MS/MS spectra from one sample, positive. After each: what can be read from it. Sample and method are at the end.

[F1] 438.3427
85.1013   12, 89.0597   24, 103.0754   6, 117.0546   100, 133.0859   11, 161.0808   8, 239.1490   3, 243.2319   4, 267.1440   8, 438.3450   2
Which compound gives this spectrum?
C22H48NO7+; most likely C22H44O7 as [M+NH4]+. No structure assigned. (p = 0.98). Retention time: 11.0 min.
Structure candidates for C22H44O7 [M+NH4]+, most likely first: 17% CCCCCCCCCCCOCCOCCOCCOCCOCC(=O)OC (in silico) | 83% none of these
Fragment ions: m/z 438.3450 C22H48NO7+ precursor | m/z 267.1440 C11H23O7+ | m/z 161.0808 C7H13O4+ | m/z 133.0859 C6H13O3+ | m/z 117.0546 C5H9O3+ | m/z 103.0754 C5H11O2+ | m/z 89.0597 C4H9O2+ | m/z 85.1013 C6H13+

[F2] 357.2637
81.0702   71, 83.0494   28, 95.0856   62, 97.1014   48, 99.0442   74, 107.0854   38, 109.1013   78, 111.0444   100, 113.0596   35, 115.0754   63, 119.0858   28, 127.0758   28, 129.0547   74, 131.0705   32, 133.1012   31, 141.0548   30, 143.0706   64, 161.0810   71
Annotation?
C20H37O5+; most likely C20H36O5 as [M+H]+. No structure assigned. (p = 0.82). Retention time: 11.0 min.
Fragment ions: m/z 161.0810 C7H13O4+ | m/z 143.0706 C7H11O3+ | m/z 141.0548 C7H9O3+ | m/z 133.1012 C10H13+ | m/z 131.0705 C6H11O3+ | m/z 129.0547 C6H9O3+ | m/z 127.0758 C7H11O2+ | m/z 119.0858 C9H11+ | m/z 115.0754 C6H11O2+ | m/z 113.0596 C6H9O2+ | m/z 111.0444 C6H7O2+ | m/z 109.1013 C8H13+ | m/z 107.0854 C8H11+ | m/z 99.0442 C5H7O2+ | m/z 97.1014 C7H13+ | m/z 95.0856 C7H11+ | m/z 83.0494 C5H7O+ | m/z 81.0702 C6H9+

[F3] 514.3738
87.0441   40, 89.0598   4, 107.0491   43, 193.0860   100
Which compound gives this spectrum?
Composition C28H52NO7+; not identified further. (p = 0.91). Retention time: 11.0 min.
Fragment ions: m/z 193.0860 C11H13O3+ | m/z 107.0491 C7H7O+ | m/z 87.0441 C4H7O2+

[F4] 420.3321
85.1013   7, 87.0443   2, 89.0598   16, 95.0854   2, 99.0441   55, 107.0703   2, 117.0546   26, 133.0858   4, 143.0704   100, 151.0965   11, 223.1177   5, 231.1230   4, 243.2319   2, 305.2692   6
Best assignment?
C22H46NO6+; most likely C22H42O6 as [M+NH4]+. No structure assigned. (p = 0.97). Retention time: 11.0 min.
Fragment ions: m/z 305.2692 C17H37O4+ | m/z 223.1177 C9H19O6+ | m/z 151.0965 C6H15O4+ | m/z 143.0704 C7H11O3+ | m/z 117.0546 C5H9O3+ | m/z 99.0441 C5H7O2+ | m/z 85.1013 C6H13+

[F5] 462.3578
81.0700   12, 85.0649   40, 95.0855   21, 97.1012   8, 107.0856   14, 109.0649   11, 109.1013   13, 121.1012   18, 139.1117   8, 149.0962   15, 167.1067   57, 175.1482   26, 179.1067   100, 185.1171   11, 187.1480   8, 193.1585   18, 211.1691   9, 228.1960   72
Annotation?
Ion formula probably C28H48NO4+. (p = 0.85). Retention time: 11.0 min.
Fragment ions: m/z 228.1960 C13H26NO2+ | m/z 211.1691 C13H23O2+ | m/z 193.1585 C13H21O+ | m/z 187.1480 C14H19+ | m/z 185.1171 C10H17O3+ | m/z 179.1067 C11H15O2+ | m/z 175.1482 C13H19+ | m/z 167.1067 C10H15O2+ | m/z 149.0962 C10H13O+ | m/z 139.1117 C9H15O+ | m/z 121.1012 C9H13+ | m/z 109.1013 C8H13+ | m/z 109.0649 C7H9O+ | m/z 107.0856 C8H11+ | m/z 97.1012 C7H13+ | m/z 95.0855 C7H11+ | m/z 85.0649 C5H9O+ | m/z 81.0700 C6H9+

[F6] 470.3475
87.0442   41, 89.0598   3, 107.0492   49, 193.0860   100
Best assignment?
Ion formula probably C26H48NO6+. (p = 0.76). Retention time: 11.0 min.
Fragment ions: m/z 193.0860 C11H13O3+ | m/z 107.0492 C7H7O+ | m/z 87.0442 C4H7O2+

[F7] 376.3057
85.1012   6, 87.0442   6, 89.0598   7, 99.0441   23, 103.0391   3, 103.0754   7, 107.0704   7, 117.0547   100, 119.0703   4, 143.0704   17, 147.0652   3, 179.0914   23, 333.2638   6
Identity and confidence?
Ion formula probably C20H42NO5+. (p = 0.56). Retention time: 11.0 min.
Fragment ions: m/z 333.2638 C18H37O5+ | m/z 179.0914 C7H15O5+ | m/z 143.0704 C7H11O3+ | m/z 119.0703 C5H11O3+ | m/z 117.0547 C5H9O3+ | m/z 107.0704 C4H11O3+ | m/z 103.0754 C5H11O2+ | m/z 99.0441 C5H7O2+ | m/z 87.0442 C4H7O2+ | m/z 85.1012 C6H13+

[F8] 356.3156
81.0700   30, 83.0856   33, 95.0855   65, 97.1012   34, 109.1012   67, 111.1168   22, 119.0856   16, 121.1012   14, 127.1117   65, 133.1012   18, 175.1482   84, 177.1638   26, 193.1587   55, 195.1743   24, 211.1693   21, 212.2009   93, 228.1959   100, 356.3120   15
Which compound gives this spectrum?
Composition C21H42NO3+; not identified further. (p = 0.94). Retention time: 11.0 min.
Fragment ions: m/z 356.3120 C21H42NO3+ precursor | m/z 228.1959 C13H26NO2+ | m/z 212.2009 C13H26NO+ | m/z 211.1693 C13H23O2+ | m/z 195.1743 C13H23O+ | m/z 193.1587 C13H21O+ | m/z 177.1638 C13H21+ | m/z 175.1482 C13H19+ | m/z 133.1012 C10H13+ | m/z 127.1117 C8H15O+ | m/z 121.1012 C9H13+ | m/z 119.0856 C9H11+ | m/z 111.1168 C8H15+ | m/z 109.1012 C8H13+ | m/z 97.1012 C7H13+ | m/z 95.0855 C7H11+ | m/z 83.0856 C6H11+ | m/z 81.0700 C6H9+

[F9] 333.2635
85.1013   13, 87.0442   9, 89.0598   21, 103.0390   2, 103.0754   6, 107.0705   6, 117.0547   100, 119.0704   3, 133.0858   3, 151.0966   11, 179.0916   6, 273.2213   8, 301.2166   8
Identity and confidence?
C18H37O5+; most likely C18H36O5 as [M+H]+. No structure assigned. (p = 0.92). Retention time: 11.1 min.
Fragment ions: m/z 179.0916 C7H15O5+ | m/z 151.0966 C6H15O4+ | m/z 117.0547 C5H9O3+ | m/z 107.0705 C4H11O3+ | m/z 103.0754 C5H11O2+ | m/z 87.0442 C4H7O2+ | m/z 85.1013 C6H13+

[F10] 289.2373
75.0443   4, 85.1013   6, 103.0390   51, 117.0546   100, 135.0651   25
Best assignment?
C16H33O4+; most likely C16H32O4 as [M+H]+. No structure assigned. (p = 0.96). Retention time: 11.1 min.
Fragment ions: m/z 135.0651 C5H11O4+ | m/z 117.0546 C5H9O3+ | m/z 103.0390 C4H7O3+ | m/z 85.1013 C6H13+

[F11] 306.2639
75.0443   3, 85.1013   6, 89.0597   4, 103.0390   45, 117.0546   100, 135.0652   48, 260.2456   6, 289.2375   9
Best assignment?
C16H36NO4+; most likely C16H32O4 as [M+NH4]+. No structure assigned. (p = 0.86). Retention time: 11.1 min.
Fragment ions: m/z 289.2375 C16H33O4+ | m/z 135.0652 C5H11O4+ | m/z 117.0546 C5H9O3+ | m/z 103.0390 C4H7O3+ | m/z 85.1013 C6H13+

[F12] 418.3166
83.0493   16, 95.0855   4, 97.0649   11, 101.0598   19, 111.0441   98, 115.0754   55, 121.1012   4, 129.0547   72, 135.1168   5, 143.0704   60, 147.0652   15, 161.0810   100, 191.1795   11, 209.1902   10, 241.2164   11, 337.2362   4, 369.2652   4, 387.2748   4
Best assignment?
C22H44NO6+; most likely C22H40O6 as [M+NH4]+. No structure assigned. Class: Fatty Acyls. (p = 1.00). Retention time: 11.1 min.
Fragment ions: m/z 387.2748 C21H39O6+ | m/z 241.2164 C15H29O2+ | m/z 209.1902 C14H25O+ | m/z 191.1795 C14H23+ | m/z 161.0810 C7H13O4+ | m/z 147.0652 C6H11O4+ | m/z 143.0704 C7H11O3+ | m/z 135.1168 C10H15+ | m/z 129.0547 C6H9O3+ | m/z 115.0754 C6H11O2+ | m/z 111.0441 C6H7O2+ | m/z 101.0598 C5H9O2+ | m/z 97.0649 C6H9O+ | m/z 83.0493 C5H7O+

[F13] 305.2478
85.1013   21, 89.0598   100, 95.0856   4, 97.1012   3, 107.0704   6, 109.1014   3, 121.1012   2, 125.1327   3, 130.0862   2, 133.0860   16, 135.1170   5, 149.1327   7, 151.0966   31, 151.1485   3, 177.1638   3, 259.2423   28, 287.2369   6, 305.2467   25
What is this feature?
C20H33O2+; most likely C20H32O2 as [M+H]+. No structure assigned. (p = 0.94). Retention time: 11.1 min.
Structure candidates for C20H32O2 [M+H]+, most likely first: 8% 8-Abietenic acid, CC(C)C1CCC2=C(CCC3C(C)(C(=O)O)CCCC23C)C1 | 5% Dihydroisopimaric acid, CCC1(C)CCC2C(=CCC3C(C)(C(=O)O)CCCC23C)C1 | 87% none of these
Fragment ions: m/z 305.2467 C20H33O2+ precursor | m/z 287.2369 C20H31O+ | m/z 259.2423 C19H31+ | m/z 149.1327 C11H17+ | m/z 135.1170 C10H15+ | m/z 95.0856 C7H11+ | m/z 85.1013 C6H13+

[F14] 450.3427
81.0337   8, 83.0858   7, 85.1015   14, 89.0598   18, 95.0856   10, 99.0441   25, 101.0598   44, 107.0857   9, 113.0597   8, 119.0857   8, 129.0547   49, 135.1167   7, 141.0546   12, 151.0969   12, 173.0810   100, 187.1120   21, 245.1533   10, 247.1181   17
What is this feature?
C23H48NO7+; most likely C23H44O7 as [M+NH4]+. No structure assigned. (p = 0.95). Retention time: 11.1 min.
Fragment ions: m/z 247.1181 C11H19O6+ | m/z 245.1533 C16H21O2+ | m/z 187.1120 C13H15O+ | m/z 173.0810 C8H13O4+ | m/z 151.0969 C6H15O4+ | m/z 141.0546 C7H9O3+ | m/z 135.1167 C10H15+ | m/z 129.0547 C6H9O3+ | m/z 119.0857 C9H11+ | m/z 113.0597 C6H9O2+ | m/z 107.0857 C8H11+ | m/z 101.0598 C5H9O2+ | m/z 99.0441 C5H7O2+ | m/z 95.0856 C7H11+ | m/z 89.0598 C4H9O2+ | m/z 85.1015 C6H13+ | m/z 83.0858 C6H11+ | m/z 81.0337 C5H5O+

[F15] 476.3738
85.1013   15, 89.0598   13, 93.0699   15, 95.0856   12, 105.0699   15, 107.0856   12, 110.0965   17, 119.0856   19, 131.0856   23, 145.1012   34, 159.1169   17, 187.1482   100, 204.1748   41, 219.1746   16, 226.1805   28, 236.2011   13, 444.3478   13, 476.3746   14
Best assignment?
Composition C29H50NO4+; not identified further. (p = 0.97). Retention time: 11.1 min.
Fragment ions: m/z 476.3746 C29H50NO4+ precursor | m/z 444.3478 C28H46NO3+ | m/z 236.2011 C15H26NO+ | m/z 226.1805 C13H24NO2+ | m/z 219.1746 C15H23O+ | m/z 204.1748 C14H22N+ | m/z 187.1482 C14H19+ | m/z 159.1169 C12H15+ | m/z 145.1012 C11H13+ | m/z 131.0856 C10H11+ | m/z 119.0856 C9H11+ | m/z 110.0965 C7H12N+ | m/z 107.0856 C8H11+ | m/z 105.0699 C8H9+ | m/z 95.0856 C7H11+ | m/z 93.0699 C7H9+ | m/z 85.1013 C6H13+

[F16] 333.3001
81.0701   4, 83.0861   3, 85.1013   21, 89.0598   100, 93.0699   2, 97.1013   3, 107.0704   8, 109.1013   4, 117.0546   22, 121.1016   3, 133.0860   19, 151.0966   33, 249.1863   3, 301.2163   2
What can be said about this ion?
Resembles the [M+H]+ spectrum of Triethylene Glycol Monododecyl Ether (CCCCCCCCCCCCOCCOCCOCCO, m/z 319.2843); the precursor differs by +CH2. Formula C19H40O4, [M+H]+. The formula is firmer than the structure. Retention time: 11.2 min.
Fragment ions: m/z 151.0966 C6H15O4+ | m/z 107.0704 C4H11O3+ | m/z 97.1013 C7H13+ | m/z 85.1013 C6H13+

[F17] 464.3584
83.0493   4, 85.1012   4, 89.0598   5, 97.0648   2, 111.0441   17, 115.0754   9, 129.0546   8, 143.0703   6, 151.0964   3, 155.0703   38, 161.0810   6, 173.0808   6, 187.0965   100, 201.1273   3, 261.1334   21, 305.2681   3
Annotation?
C24H50NO7+; most likely C24H46O7 as [M+NH4]+. No structure assigned. (p = 0.96). Retention time: 11.2 min.
Structure candidates for C24H46O7 [M+NH4]+, most likely first: 13% CCCCCCCCCCCOCCOCCOCCOC(=O)CCCCCC(=O)O (in silico) | 6% 6-[2-[2-(2-dodecoxyethoxy)ethoxy]ethoxy]-6-oxohexanoic acid, CCCCCCCCCCCCOCCOCCOCCOC(=O)CCCCC(=O)O | 81% none of these
Fragment ions: m/z 187.0965 C9H15O4+ | m/z 173.0808 C8H13O4+ | m/z 161.0810 C7H13O4+ | m/z 155.0703 C8H11O3+ | m/z 143.0703 C7H11O3+ | m/z 129.0546 C6H9O3+ | m/z 115.0754 C6H11O2+ | m/z 111.0441 C6H7O2+ | m/z 83.0493 C5H7O+

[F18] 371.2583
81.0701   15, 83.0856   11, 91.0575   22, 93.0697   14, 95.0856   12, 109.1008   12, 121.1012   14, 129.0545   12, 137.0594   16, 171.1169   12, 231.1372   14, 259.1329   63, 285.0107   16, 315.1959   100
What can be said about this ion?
Composition C24H35O3+; not identified further. (p = 0.95). Retention time: 11.3 min.
Fragment ions: m/z 315.1959 C20H27O3+ | m/z 259.1329 C16H19O3+ | m/z 231.1372 C15H19O2+ | m/z 171.1169 C13H15+ | m/z 137.0594 C8H9O2+ | m/z 129.0545 C6H9O3+ | m/z 121.1012 C9H13+ | m/z 109.1008 C8H13+ | m/z 95.0856 C7H11+ | m/z 93.0697 C7H9+ | m/z 83.0856 C6H11+ | m/z 81.0701 C6H9+

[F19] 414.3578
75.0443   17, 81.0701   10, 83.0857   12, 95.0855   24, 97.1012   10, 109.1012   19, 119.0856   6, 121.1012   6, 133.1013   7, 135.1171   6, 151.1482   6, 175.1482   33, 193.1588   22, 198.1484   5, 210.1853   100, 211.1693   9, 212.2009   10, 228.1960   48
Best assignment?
Ion formula probably C24H48NO4+. (p = 0.85). Retention time: 11.3 min.
Fragment ions: m/z 228.1960 C13H26NO2+ | m/z 212.2009 C13H26NO+ | m/z 211.1693 C13H23O2+ | m/z 210.1853 C13H24NO+ | m/z 198.1484 C11H20NO2+ | m/z 193.1588 C13H21O+ | m/z 175.1482 C13H19+ | m/z 151.1482 C11H19+ | m/z 135.1171 C10H15+ | m/z 133.1013 C10H13+ | m/z 121.1012 C9H13+ | m/z 119.0856 C9H11+ | m/z 109.1012 C8H13+ | m/z 97.1012 C7H13+ | m/z 95.0855 C7H11+ | m/z 83.0857 C6H11+ | m/z 81.0701 C6H9+ | m/z 75.0443 C3H7O2+

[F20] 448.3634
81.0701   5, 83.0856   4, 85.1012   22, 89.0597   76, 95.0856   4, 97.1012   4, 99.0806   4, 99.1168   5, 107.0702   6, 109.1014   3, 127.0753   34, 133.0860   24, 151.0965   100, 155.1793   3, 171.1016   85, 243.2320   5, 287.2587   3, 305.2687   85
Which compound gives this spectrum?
C24H50NO6+; most likely C24H46O6 as [M+NH4]+. No structure assigned. (p = 0.98). Retention time: 11.3 min.
Fragment ions: m/z 305.2687 C17H37O4+ | m/z 243.2320 C15H31O2+ | m/z 171.1016 C9H15O3+ | m/z 151.0965 C6H15O4+ | m/z 127.0753 C7H11O2+ | m/z 107.0702 C4H11O3+ | m/z 99.1168 C7H15+ | m/z 99.0806 C6H11O+ | m/z 97.1012 C7H13+ | m/z 85.1012 C6H13+ | m/z 83.0856 C6H11+ | m/z 81.0701 C6H9+

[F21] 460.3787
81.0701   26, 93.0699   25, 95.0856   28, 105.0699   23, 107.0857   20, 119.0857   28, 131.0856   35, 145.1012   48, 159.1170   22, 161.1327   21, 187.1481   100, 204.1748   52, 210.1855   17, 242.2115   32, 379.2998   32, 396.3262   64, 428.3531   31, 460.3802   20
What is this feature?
Composition C29H50NO3+; not identified further. (p = 0.99). Retention time: 11.3 min.
Fragment ions: m/z 460.3802 C29H50NO3+ precursor | m/z 428.3531 C28H46NO2+ | m/z 396.3262 C27H42NO+ | m/z 379.2998 C27H39O+ | m/z 242.2115 C14H28NO2+ | m/z 210.1855 C13H24NO+ | m/z 204.1748 C14H22N+ | m/z 187.1481 C14H19+ | m/z 161.1327 C12H17+ | m/z 159.1170 C12H15+ | m/z 145.1012 C11H13+ | m/z 131.0856 C10H11+ | m/z 119.0857 C9H11+ | m/z 107.0857 C8H11+ | m/z 105.0699 C8H9+ | m/z 95.0856 C7H11+ | m/z 93.0699 C7H9+ | m/z 81.0701 C6H9+

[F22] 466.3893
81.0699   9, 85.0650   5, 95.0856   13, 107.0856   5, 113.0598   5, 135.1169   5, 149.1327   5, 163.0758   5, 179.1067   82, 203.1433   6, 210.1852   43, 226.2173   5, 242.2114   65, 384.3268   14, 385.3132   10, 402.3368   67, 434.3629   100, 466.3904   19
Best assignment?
Composition C28H52NO4+; not identified further. (p = 1.00). Retention time: 11.4 min.
Fragment ions: m/z 466.3904 C28H52NO4+ precursor | m/z 434.3629 C27H48NO3+ | m/z 402.3368 C26H44NO2+ | m/z 384.3268 C26H42NO+ | m/z 242.2114 C14H28NO2+ | m/z 226.2173 C14H28NO+ | m/z 210.1852 C13H24NO+ | m/z 203.1433 C14H19O+ | m/z 179.1067 C11H15O2+ | m/z 163.0758 C10H11O2+ | m/z 149.1327 C11H17+ | m/z 135.1169 C10H15+ | m/z 113.0598 C6H9O2+ | m/z 107.0856 C8H11+ | m/z 95.0856 C7H11+ | m/z 85.0650 C5H9O+ | m/z 81.0699 C6H9+

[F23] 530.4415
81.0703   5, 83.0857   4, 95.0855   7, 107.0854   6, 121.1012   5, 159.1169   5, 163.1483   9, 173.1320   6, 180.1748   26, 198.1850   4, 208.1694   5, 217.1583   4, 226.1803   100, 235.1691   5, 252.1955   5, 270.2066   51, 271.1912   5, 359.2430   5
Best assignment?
Composition C30H60NO6+; not identified further. (p = 0.93). Retention time: 11.5 min.
Fragment ions: m/z 359.2430 C19H35O6+ | m/z 271.1912 C15H27O4+ | m/z 270.2066 C15H28NO3+ | m/z 252.1955 C15H26NO2+ | m/z 235.1691 C15H23O2+ | m/z 226.1803 C13H24NO2+ | m/z 208.1694 C13H22NO+ | m/z 180.1748 C12H22N+ | m/z 173.1320 C13H17+ | m/z 163.1483 C12H19+ | m/z 159.1169 C12H15+ | m/z 121.1012 C9H13+ | m/z 107.0854 C8H11+ | m/z 95.0855 C7H11+ | m/z 81.0703 C6H9+

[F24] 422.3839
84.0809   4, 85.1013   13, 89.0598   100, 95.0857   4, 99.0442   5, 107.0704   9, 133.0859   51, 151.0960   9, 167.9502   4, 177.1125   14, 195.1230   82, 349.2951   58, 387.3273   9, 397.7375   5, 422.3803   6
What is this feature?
C23H52NO5+; most likely C23H48O5 as [M+NH4]+. No structure assigned. Class: Organooxygen compounds. (p = 0.92). Retention time: 11.6 min.
Structure candidates for C23H48O5 [M+NH4]+, most likely first: 52% 2-[2-[2-(2-pentadecoxyethoxy)ethoxy]ethoxy]ethanol, CCCCCCCCCCCCCCCOCCOCCOCCOCCO | 48% none of these
Fragment ions: m/z 422.3803 C23H52NO5+ precursor | m/z 349.2951 C19H41O5+ | m/z 195.1230 C8H19O5+ | m/z 151.0960 C6H15O4+ | m/z 107.0704 C4H11O3+ | m/z 99.0442 C5H7O2+ | m/z 95.0857 C7H11+ | m/z 85.1013 C6H13+

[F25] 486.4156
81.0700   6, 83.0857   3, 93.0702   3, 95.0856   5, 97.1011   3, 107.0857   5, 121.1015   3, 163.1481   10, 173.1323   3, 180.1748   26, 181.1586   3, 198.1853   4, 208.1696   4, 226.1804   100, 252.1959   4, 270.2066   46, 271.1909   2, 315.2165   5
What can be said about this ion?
Ion formula probably C28H56NO5+. (p = 0.63). Retention time: 11.6 min.
Fragment ions: m/z 315.2165 C17H31O5+ | m/z 270.2066 C15H28NO3+ | m/z 252.1959 C15H26NO2+ | m/z 226.1804 C13H24NO2+ | m/z 208.1696 C13H22NO+ | m/z 198.1853 C12H24NO+ | m/z 180.1748 C12H22N+ | m/z 163.1481 C12H19+ | m/z 107.0857 C8H11+ | m/z 95.0856 C7H11+ | m/z 81.0700 C6H9+

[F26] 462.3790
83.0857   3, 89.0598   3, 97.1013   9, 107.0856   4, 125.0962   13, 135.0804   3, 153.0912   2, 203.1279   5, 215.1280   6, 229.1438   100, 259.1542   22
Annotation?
C25H52NO6+; most likely C25H48O6 as [M+NH4]+. No structure assigned. Class: Fatty Acyls. (p = 0.96). Retention time: 11.6 min.
Fragment ions: m/z 229.1438 C12H21O4+ | m/z 215.1280 C11H19O4+ | m/z 203.1279 C10H19O4+ | m/z 125.0962 C8H13O+ | m/z 97.1013 C7H13+

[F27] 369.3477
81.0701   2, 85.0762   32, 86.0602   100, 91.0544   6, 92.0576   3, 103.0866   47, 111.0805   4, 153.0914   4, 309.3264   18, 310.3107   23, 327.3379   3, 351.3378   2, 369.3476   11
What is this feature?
C22H45N2O2+; most likely C22H44N2O2 as [M+H]+. No structure assigned. (p = 0.97). Retention time: 11.6 min.
Structure candidates for C22H44N2O2 [M+H]+, most likely first: 17% CCCCCCCCCCCCCCCCCC(=O)NCCNC(C)=O (in silico) | 83% none of these
Fragment ions: m/z 369.3476 C22H45N2O2+ precursor | m/z 310.3107 C20H40NO+ | m/z 309.3264 C20H41N2+ | m/z 153.0914 C9H13O2+ | m/z 103.0866 C4H11N2O+ | m/z 91.0544 C7H7+ | m/z 86.0602 C4H8NO+ | m/z 85.0762 C4H9N2+

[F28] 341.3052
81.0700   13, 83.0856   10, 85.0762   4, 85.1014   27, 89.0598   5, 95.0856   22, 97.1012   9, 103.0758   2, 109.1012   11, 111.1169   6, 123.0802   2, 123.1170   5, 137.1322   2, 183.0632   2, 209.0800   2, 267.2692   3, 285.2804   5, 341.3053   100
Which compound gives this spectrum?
Composition C21H41O3+; not identified further. Class: Glycerolipids. (p = 1.00). Retention time: 11.7 min.
Fragment ions: m/z 341.3053 C21H41O3+ precursor | m/z 267.2692 C18H35O+ | m/z 137.1322 C10H17+ | m/z 123.1170 C9H15+ | m/z 123.0802 C8H11O+ | m/z 111.1169 C8H15+ | m/z 109.1012 C8H13+ | m/z 103.0758 C5H11O2+ | m/z 97.1012 C7H13+ | m/z 95.0856 C7H11+ | m/z 85.1014 C6H13+ | m/z 83.0856 C6H11+ | m/z 81.0700 C6H9+

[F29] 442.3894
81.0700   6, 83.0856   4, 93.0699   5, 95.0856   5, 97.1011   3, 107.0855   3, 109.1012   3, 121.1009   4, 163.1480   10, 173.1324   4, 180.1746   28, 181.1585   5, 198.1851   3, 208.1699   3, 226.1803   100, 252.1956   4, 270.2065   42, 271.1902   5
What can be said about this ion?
Composition C26H52NO4+; not identified further. (p = 0.94). Retention time: 11.7 min.
Fragment ions: m/z 271.1902 C15H27O4+ | m/z 270.2065 C15H28NO3+ | m/z 226.1803 C13H24NO2+ | m/z 181.1585 C12H21O+ | m/z 180.1746 C12H22N+ | m/z 163.1480 C12H19+ | m/z 95.0856 C7H11+ | m/z 93.0699 C7H9+ | m/z 81.0700 C6H9+

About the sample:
Source given for the study: environmental samples
Instrument: Q Exactive
Preparation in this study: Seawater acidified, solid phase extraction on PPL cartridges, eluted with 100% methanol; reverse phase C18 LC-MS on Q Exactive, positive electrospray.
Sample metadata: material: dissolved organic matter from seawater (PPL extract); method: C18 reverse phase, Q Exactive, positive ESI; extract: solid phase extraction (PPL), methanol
Title: Lab ETNP 2017 and 2018
Accession: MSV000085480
